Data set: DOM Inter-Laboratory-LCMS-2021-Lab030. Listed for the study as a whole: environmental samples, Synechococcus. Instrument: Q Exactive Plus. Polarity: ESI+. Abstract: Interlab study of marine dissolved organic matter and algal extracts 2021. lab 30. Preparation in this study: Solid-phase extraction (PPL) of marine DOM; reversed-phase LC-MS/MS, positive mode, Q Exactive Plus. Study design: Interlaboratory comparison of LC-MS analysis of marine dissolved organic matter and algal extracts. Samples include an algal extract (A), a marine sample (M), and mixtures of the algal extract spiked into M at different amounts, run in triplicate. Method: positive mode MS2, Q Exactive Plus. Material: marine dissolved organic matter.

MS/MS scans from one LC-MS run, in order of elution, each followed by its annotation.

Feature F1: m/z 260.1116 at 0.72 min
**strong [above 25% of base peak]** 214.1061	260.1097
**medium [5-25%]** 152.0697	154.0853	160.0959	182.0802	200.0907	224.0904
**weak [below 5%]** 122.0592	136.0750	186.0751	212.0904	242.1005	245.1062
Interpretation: Unassigned.

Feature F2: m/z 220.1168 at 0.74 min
**strong [above 25% of base peak]** 60.0433 [C2H6NO+]	83.0477 [C5H7O+]	85.0279 [C4H5O2+]	111.0434 [C6H7O2+]	126.0542 [C6H8NO2+ (C3H10O3 lost)]	128.0699 [C6H10NO2+ (C3H8O3 lost)]	170.0802 [C8H12NO3+ (CH6O2 lost)]	188.0907 [C8H14NO4+ (CH4O lost)]
**medium [5-25%]** 84.0439 [C4H6NO+]	99.0435 [C5H7O2+]	110.0594 [C6H8NO+]	129.0539 [C6H9O3+ (C3H9NO2 lost)]	142.0856 [C7H12NO2+ (C2H6O3 lost)]	202.1077
Interpretation: Ion C9H18NO5+, likely [M+H]+ of C9H17NO5; structure open. Likely class: Organooxygen compounds. (p = 0.97)

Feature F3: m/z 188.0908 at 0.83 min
**strong [above 25% of base peak]** 60.0443 [C2H6NO+]	83.0487 [C5H7O+]	84.0439 [C4H6NO+]	85.0279 [C4H5O2+]	111.0434 [C6H7O2+ (C2H7NO2 lost)]	126.0543 [C6H8NO2+ (C2H6O2 lost)]	128.0699 [C6H10NO2+ (C2H4O2 lost)]	170.0802 [C8H12NO3+ (H2O lost)]
**medium [5-25%]** 86.0595 [C4H8NO+]	110.0594 [C6H8NO+ (C2H6O3 lost)]	129.0539 [C6H9O3+ (C2H5NO lost)]	146.0804 [C6H12NO3+ (C2H2O lost)]	152.0697 [C8H10NO2+ (2 H2O lost)]	188.0909 [C8H14NO4+ (precursor)]
Interpretation: Composition C8H14NO4+; not identified further. Likely class: Organooxygen compounds. (p = 1.00)

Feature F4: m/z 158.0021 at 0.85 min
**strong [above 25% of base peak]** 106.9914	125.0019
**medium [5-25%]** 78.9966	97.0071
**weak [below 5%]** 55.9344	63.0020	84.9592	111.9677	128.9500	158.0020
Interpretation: Unassigned.

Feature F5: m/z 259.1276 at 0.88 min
**strong [above 25% of base peak]** 259.1272 [C11H19N2O5+ (precursor)]
**medium [5-25%]** 184.0831 [C8H12N2O3+•]	213.0856 [C9H13N2O4+ (C2H6O lost)]	244.1039 [C10H16N2O5+•]
**weak [below 5%]** 151.0856 [C8H11N2O+]	163.0854	170.0800 [C8H12NO3+ (C3H7NO2 lost)]	185.0910 [C8H13N2O3+ (C3H6O2 lost)]	199.1066 [C9H15N2O3+ (C2H4O2 lost)]	208.0828	211.1064 [C10H15N2O3+ (CH4O2 lost)]	212.0777 [C9H12N2O4+•]	223.1062 [C11H15N2O3+ (2 H2O lost)]	241.1168 [C11H17N2O4+ (H2O lost)]
Interpretation: Ion C11H19N2O5+, likely [M+H]+ of C11H18N2O5; structure open. (p = 1.00).
Chance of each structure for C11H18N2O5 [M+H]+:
aplysiapalythine C, CN=C1CC(O)(CO)CC(NCC(=O)O)=C1OC (29%)
COC1=C(NC=C(O)CO)CC(O)(CO)CC1=N (in silico) (6%)
none of these (65%)

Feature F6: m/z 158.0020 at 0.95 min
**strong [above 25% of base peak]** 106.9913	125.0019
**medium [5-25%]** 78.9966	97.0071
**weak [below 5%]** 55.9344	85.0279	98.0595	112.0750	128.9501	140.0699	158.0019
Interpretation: Not annotated.

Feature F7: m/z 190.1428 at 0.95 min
**strong [above 25% of base peak]** 88.0752 [C4H10NO+]	132.1012 [C6H14NO2+ (C3H6O lost)]
**medium [5-25%]** 116.0699 [C5H10NO2+ (C4H10O lost)]	190.1426 [C9H20NO3+ (precursor)]
**weak [below 5%]** 58.0651 [C3H8N+]	69.0332 [C4H5O+]	84.0440	87.0436	158.1167 [C8H16NO2+ (CH4O lost)]
Interpretation: Ion C9H20NO3+, likely [M+H]+ of C9H19NO3; structure open. (p = 0.94).
Chance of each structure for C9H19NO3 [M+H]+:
4-[bis(2-hydroxyethyl)amino]pentan-2-one, CC(=O)CC(C)N(CCO)CCO (6%)
4-(dimethylamino)-6-methoxy-2-methyloxan-3-ol, COC1CC(N(C)C)C(O)C(C)O1 (5%)
none of these (89%)

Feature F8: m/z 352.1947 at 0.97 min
**strong [above 25% of base peak]** 352.1957 [C15H30NO8+ (precursor)]
**medium [5-25%]** 60.0807 [C3H10N+]	86.0959 [C5H12N+]	115.0383 [C5H7O3+]	174.1116 [C8H16NO3+]	334.1852
**weak [below 5%]** 83.0487 [C5H7O+]	85.0279 [C4H5O2+]	88.0752 [C4H10NO+]	97.0279 [C5H5O2+]	131.0697 [C6H11O3+]	132.1014 [C6H14NO2+]	179.0329 [C9H7O4+]	232.1528 [C11H22NO4+]
Interpretation: Composition C15H30NO8+; not identified further. (p = 1.00)

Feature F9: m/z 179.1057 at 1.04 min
**strong [above 25% of base peak]** 179.1055 [C11H15O2+ (precursor)]
**medium [5-25%]** 161.0952 [C11H13O+ (H2O lost)]
**weak [below 5%]** 71.0488 [C4H7O+]	85.0281 [C4H5O2+ (C7H10 lost)]	86.0595	87.0436 [C4H7O2+ (C7H8 lost)]	95.0850 [C7H11+ (C4H4O2 lost)]	105.0692 [C8H9+ (C3H6O2 lost)]	107.0725	110.0342	122.0719 [C8H10O+•]	133.1007 [C10H13+ (CH2O2 lost)]	136.0876 [C9H12O+•]	137.0958 [C9H13O+ (C2H2O lost)]
Interpretation: Composition C11H15O2+; not identified further. (p = 1.00)

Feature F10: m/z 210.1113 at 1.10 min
**strong [above 25% of base peak]** 136.0750 [C8H10NO+ (C3H6O2 lost)]	210.1113 [C11H16NO3+ (precursor)]
**medium [5-25%]** 192.1007 [C11H14NO2+ (H2O lost)]
**weak [below 5%]** 83.0487	87.0436	111.0434 [C6H7O2+ (C5H9NO lost)]	115.0383 [C5H7O3+ (C6H9N lost)]	137.0831	139.0859	142.9886	143.0332	143.0695 [C7H11O3+ (C4H5N lost)]	150.0542	179.0806
Interpretation: Composition C11H16NO3+; not identified further. (p = 1.00)

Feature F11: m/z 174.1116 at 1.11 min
**strong [above 25% of base peak]** 97.0279 [C5H5O2+ (C3H11NO lost)]	98.0595 [C5H8NO+ (C3H8O2 lost)]	114.0543 [C5H8NO2+ (C3H8O lost)]	116.0699 [C5H10NO2+ (C3H6O lost)]	156.0646
**medium [5-25%]** 73.0644 [C4H9O+]	84.0439 [C4H6NO+ (C4H10O2 lost)]	84.0803 [C5H10N+ (C3H6O3 lost)]	86.0595 [C4H8NO+ (C4H8O2 lost)]	101.0592 [C5H9O2+ (C3H7NO lost)]	115.0747 [C6H11O2+ (C2H5NO lost)]	132.0648 [C5H10NO3+ (C3H6 lost)]	142.0856 [C7H12NO2+ (CH4O lost)]	174.1119 [C8H16NO3+ (precursor)]
Interpretation: Composition C8H16NO3+; not identified further. (p = 1.00)

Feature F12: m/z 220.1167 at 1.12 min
**strong [above 25% of base peak]** 60.0443 [C2H6NO+]	83.0487 [C5H7O+]	85.0279 [C4H5O2+]	111.0434 [C6H7O2+]	128.0699 [C6H10NO2+ (C3H8O3 lost)]	129.0539 [C6H9O3+ (C3H9NO2 lost)]	146.0804 [C6H12NO3+ (C3H6O2 lost)]	170.0803 [C8H12NO3+ (CH6O2 lost)]	188.0908 [C8H14NO4+ (CH4O lost)]
**medium [5-25%]** 84.0439 [C4H6NO+]	110.0595 [C6H8NO+]	126.0544 [C6H8NO2+ (C3H10O3 lost)]	159.0643 [C7H11O4+ (C2H7NO lost)]	188.1269
Interpretation: Ion C9H18NO5+, likely [M+H]+ of C9H17NO5; structure open. Likely class: Organooxygen compounds. (p = 0.99)

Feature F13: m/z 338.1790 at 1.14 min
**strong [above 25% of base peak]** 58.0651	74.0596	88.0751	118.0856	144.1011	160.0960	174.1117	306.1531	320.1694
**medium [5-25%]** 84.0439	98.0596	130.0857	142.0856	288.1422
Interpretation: No annotation.

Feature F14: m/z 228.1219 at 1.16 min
**strong [above 25% of base peak]** 122.0957 [C8H12N+]	168.1010 [C9H14NO2+ (C2H4O2 lost)]	228.1212 [C11H18NO4+ (precursor)]
**medium [5-25%]** 80.0491 [C5H6N+]	88.0388 [C3H6NO2+]	95.0849 [C7H11+]	126.0543 [C6H8NO2+]	150.0906 [C9H12NO+ (C2H6O3 lost)]	182.1163 [C10H16NO2+ (CH2O2 lost)]	210.1106 [C11H16NO3+ (H2O lost)]
**weak [below 5%]** 123.0797 [C8H11O+]	139.0383 [C7H7O3+ (C4H11NO lost)]	178.0854	196.0962 [C10H14NO3+ (CH4O lost)]
Interpretation: Ion C11H18NO4+, likely [M+H]+ of C11H17NO4; structure open. Likely class: Carboxylic acids and derivatives. (p = 0.71)

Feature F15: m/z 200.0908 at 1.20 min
**strong [above 25% of base peak]** 70.0648 [C4H8N+]	98.0595 [C5H8NO+]	108.0438 [C6H6NO+ (C3H8O3 lost)]	109.0278 [C6H5O2+ (C3H9NO2 lost)]	126.0543 [C6H8NO2+ (C3H6O2 lost)]	140.0699 [C7H10NO2+ (C2H4O2 lost)]	141.0550	158.0804 [C7H12NO3+ (C2H2O lost)]	182.0803 [C9H12NO3+ (H2O lost)]	200.0904 [C9H14NO4+ (precursor)]
**medium [5-25%]** 84.0439 [C4H6NO+]	138.0543 [C7H8NO2+ (C2H6O2 lost)]	168.1010	182.1159
Interpretation: Composition C9H14NO4+; not identified further. Possibly formed in the source. (p = 1.00)

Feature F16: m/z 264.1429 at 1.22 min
**strong [above 25% of base peak]** 83.0487 [C5H7O+]	85.0279 [C4H5O2+]	104.0700 [C4H10NO2+]	111.0434 [C6H7O2+]	126.0543 [C6H8NO2+]	128.0699 [C6H10NO2+]	129.0539 [C6H9O3+]	144.0648 [C6H10NO3+]	155.0331	196.0957 [C10H14NO3+ (CH8O3 lost)]	214.1062 [C10H16NO4+ (CH6O2 lost)]	232.1167 [C10H18NO5+ (CH4O lost)]
**medium [5-25%]** 86.0594 [C4H8NO+]	146.0806 [C6H12NO3+]
Interpretation: Ion C11H22NO6+, likely [M+H]+ of C11H21NO6; structure open. Likely class: Organooxygen compounds. (p = 0.96)

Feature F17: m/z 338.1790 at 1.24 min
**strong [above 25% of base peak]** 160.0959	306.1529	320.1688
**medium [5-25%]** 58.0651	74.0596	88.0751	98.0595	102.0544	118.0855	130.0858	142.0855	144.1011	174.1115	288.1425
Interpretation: Unassigned.

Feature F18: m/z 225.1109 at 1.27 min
**strong [above 25% of base peak]** 123.0797 [C8H11O+]	207.1001 [C12H15O3+ (H2O lost)]	225.1111 [C12H17O4+ (precursor)]
**medium [5-25%]** 101.0592 [C5H9O2+]	122.0726	147.0797 [C10H11O+ (C2H6O3 lost)]	175.0148	181.0962	211.0704
**weak [below 5%]** 83.0487	111.0434	165.0535	165.0900 [C10H13O2+ (C2H4O2 lost)]	207.0779
Interpretation: Ion C12H17O4+, likely [M+H]+ of C12H16O4; structure open. (p = 0.83)

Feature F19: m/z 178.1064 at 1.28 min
**strong [above 25% of base peak]** 85.0279 [C4H5O2+ (C3H11NO2 lost)]	86.0595 [C4H8NO+ (C3H8O3 lost)]	99.0435 [C5H7O2+ (C2H9NO2 lost)]	114.0543 [C5H8NO2+ (C2H8O2 lost)]	119.0485	146.0804 [C6H12NO3+ (CH4O lost)]
**medium [5-25%]** 58.0651 [C3H8N+]	59.0491 [C3H7O+]	71.0488 [C4H7O+]	83.0487 [C5H7O+ (C2H9NO3 lost)]	85.0643 [C5H9O+ (C2H7NO3 lost)]	87.0436 [C4H7O2+ (C3H9NO2 lost)]	143.0695 [C7H11O3+ (H2O + NH3 lost)]	161.0801 [C7H13O4+ (NH3 lost)]
Interpretation: Composition C7H16NO4+; not identified further. (p = 1.00)

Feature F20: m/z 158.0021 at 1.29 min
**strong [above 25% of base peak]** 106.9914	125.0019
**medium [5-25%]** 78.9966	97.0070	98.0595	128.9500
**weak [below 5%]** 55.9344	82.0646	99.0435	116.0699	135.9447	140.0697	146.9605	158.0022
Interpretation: No confident match or formula.

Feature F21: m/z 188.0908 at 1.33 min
**strong [above 25% of base peak]** 60.0443 [C2H6NO+]	83.0486 [C5H7O+]	84.0439 [C4H6NO+]	85.0279 [C4H5O2+]	111.0434 [C6H7O2+ (C2H7NO2 lost)]	126.0543 [C6H8NO2+ (C2H6O2 lost)]	128.0699 [C6H10NO2+ (C2H4O2 lost)]	170.0802 [C8H12NO3+ (H2O lost)]	188.0914 [C8H14NO4+ (precursor)]
**medium [5-25%]** 69.0332 [C4H5O+]	86.0595 [C4H8NO+]	110.0594 [C6H8NO+ (C2H6O3 lost)]	129.0539 [C6H9O3+ (C2H5NO lost)]	146.0804 [C6H12NO3+ (C2H2O lost)]
Interpretation: Composition C8H14NO4+; not identified further. Possibly formed in the source. (p = 1.00)

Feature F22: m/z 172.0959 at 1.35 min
**strong [above 25% of base peak]** 96.0438 [C5H6NO+ (C3H8O2 lost)]	113.0590 [C6H9O2+ (C2H5NO lost)]	154.0854 [C8H12NO2+ (H2O lost)]	172.0959 [C8H14NO3+ (precursor)]
**medium [5-25%]** 69.0332 [C4H5O+]	85.0643 [C5H9O+ (C3H5NO2 lost)]	95.0486 [C6H7O+ (C2H7NO2 lost)]	98.0595 [C5H8NO+ (C3H6O2 lost)]	110.0594 [C6H8NO+ (C2H6O2 lost)]	112.0387 [C5H6NO2+ (C3H8O lost)]	112.0750 [C6H10NO+ (C2H4O2 lost)]	148.9762	150.0134	155.0262
Interpretation: Composition C8H14NO3+; not identified further. (p = 0.99)

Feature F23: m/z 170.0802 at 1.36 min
**strong [above 25% of base peak]** 110.0594 [C6H8NO+ (C2H4O2 lost)]	111.0434 [C6H7O2+ (C2H5NO lost)]	128.0699 [C6H10NO2+ (C2H2O lost)]
**medium [5-25%]** 60.0443 [C2H6NO+]	82.0647 [C5H8N+ (C3H4O3 lost)]	83.0486 [C5H7O+ (C3H5NO2 lost)]	84.0439 [C4H6NO+ (C4H6O2 lost)]	86.0595 [C4H8NO+ (C4H4O2 lost)]	98.0595 [C5H8NO+ (C3H4O2 lost)]	100.0751 [C5H10NO+ (C3H2O2 lost)]	110.0959	138.0906	152.0697 [C8H10NO2+ (H2O lost)]	170.0804 [C8H12NO3+ (precursor)]
Interpretation: Composition C8H12NO3+; not identified further. Possibly formed in the source. (p = 1.00) May be an in-source fragment of F21.

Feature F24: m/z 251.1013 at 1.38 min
**strong [above 25% of base peak]** 251.1015 [C12H15N2O4+ (precursor)]
**medium [5-25%]** 161.1065 [C10H13N2+ (C2H2O4 lost)]	189.1013 [C11H13N2O+ (CH2O3 lost)]	233.0909 [C12H13N2O3+ (H2O lost)]
**weak [below 5%]** 95.0486 [C6H7O+]	101.0591 [C5H9O2+]	123.0797 [C8H11O+]	127.0746 [C7H11O2+]	191.0807 [C10H11N2O2+ (C2H4O2 lost)]	205.0973	207.1119 [C11H15N2O2+ (CO2 lost)]	215.0818	233.1267	234.0738 [C12H12NO4+ (NH3 lost)]
Interpretation: Composition C12H15N2O4+; not identified further. (p = 1.00)

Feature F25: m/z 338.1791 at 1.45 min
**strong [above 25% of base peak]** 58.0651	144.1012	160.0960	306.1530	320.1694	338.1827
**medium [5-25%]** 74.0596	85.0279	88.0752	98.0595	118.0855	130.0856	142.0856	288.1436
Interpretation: Unknown.

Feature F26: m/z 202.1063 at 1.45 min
**strong [above 25% of base peak]** 83.0487 [C5H7O+]	84.0439 [C4H6NO+]	96.0802 [C6H10N+]	97.0643 [C6H9O+]	98.0595 [C5H8NO+]	99.0435 [C5H7O2+]	111.0435 [C6H7O2+ (C3H9NO2 lost)]	124.0750 [C7H10NO+ (C2H6O3 lost)]	125.0591 [C7H9O2+ (C2H7NO2 lost)]	128.0699 [C6H10NO2+ (C3H6O2 lost)]	142.0856 [C7H12NO2+ (C2H4O2 lost)]	166.0853 [C9H12NO2+ (2 H2O lost)]	184.0958 [C9H14NO3+ (H2O lost)]	202.1056 [C9H16NO4+ (precursor)]
Interpretation: Composition C9H16NO4+; not identified further. Possibly formed in the source. (p = 1.00)

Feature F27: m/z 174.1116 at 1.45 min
**strong [above 25% of base peak]** 74.0596 [C3H8NO+]	86.0595 [C4H8NO+ (C4H8O2 lost)]	88.0752 [C4H10NO+ (C4H6O2 lost)]	96.0438 [C5H6NO+ (C3H10O2 lost)]	98.0595 [C5H8NO+ (C3H8O2 lost)]	100.0387 [C4H6NO2+ (C4H10O lost)]	101.0592 [C5H9O2+ (C3H7NO lost)]	102.0544 [C4H8NO2+ (C4H8O lost)]	114.0543 [C5H8NO2+ (C3H8O lost)]	128.0699 [C6H10NO2+ (C2H6O lost)]	132.0648 [C5H10NO3+ (C3H6 lost)]	142.0492	156.0645	174.1117 [C8H16NO3+ (precursor)]
Interpretation: Composition C8H16NO3+; not identified further. (p = 1.00)

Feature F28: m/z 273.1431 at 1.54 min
**strong [above 25% of base peak]** 214.1061 [C10H16NO4+ (C2H5NO lost)]	231.1326 [C10H19N2O4+ (C2H2O lost)]
**medium [5-25%]** 86.0596 [C4H8NO+]	88.0752 [C4H10NO+]	110.0595 [C6H8NO+]	140.0700 [C7H10NO2+]	169.0964 [C8H13N2O2+]	172.0595 [C7H10NO4+]	182.0801 [C9H12NO3+ (C3H9NO2 lost)]	186.1116 [C9H16NO3+ (C3H5NO2 lost)]	213.1221 [C10H17N2O3+ (C2H4O2 lost)]	214.0722	255.1337
**weak [below 5%]** 126.0545 [C6H8NO2+]
Interpretation: Composition C12H21N2O5+; not identified further. (p = 0.99)

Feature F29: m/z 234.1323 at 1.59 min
**strong [above 25% of base peak]** 83.0486 [C5H7O+]	99.0435 [C5H7O2+]	101.0592 [C5H9O2+]	111.0434 [C6H7O2+]	115.0747 [C6H11O2+]	125.0590 [C7H9O2+]	128.0699 [C6H10NO2+]	142.0854 [C7H12NO2+ (C3H8O3 lost)]	166.0853 [C9H12NO2+ (CH8O3 lost)]	170.0804 [C8H12NO3+ (C2H8O2 lost)]	172.0958 [C8H14NO3+ (C2H6O2 lost)]	184.0958 [C9H14NO3+ (CH6O2 lost)]	202.1064 [C9H16NO4+ (CH4O lost)]	202.1425
Interpretation: Ion C10H20NO5+, likely [M+H]+ of C10H19NO5; structure open. (p = 0.83)

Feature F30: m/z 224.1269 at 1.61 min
**strong [above 25% of base peak]** 165.0538 [C9H9O3+ (C3H9N lost)]	224.1270 [C12H18NO3+ (precursor)]
**medium [5-25%]** 58.0651 [C3H8N+]	93.0694 [C7H9+]	121.0641 [C8H9O+]	157.0487	175.0594	206.0800	206.1167 [C12H16NO2+ (H2O lost)]
**weak [below 5%]** 60.0807 [C3H10N+]	79.0538 [C6H7+]	178.0848 [C10H12NO2+ (C2H6O lost)]	188.1057 [C12H14NO+ (2 H2O lost)]	206.0980
Interpretation: Ion formula probably C12H18NO3+. (p = 0.82)
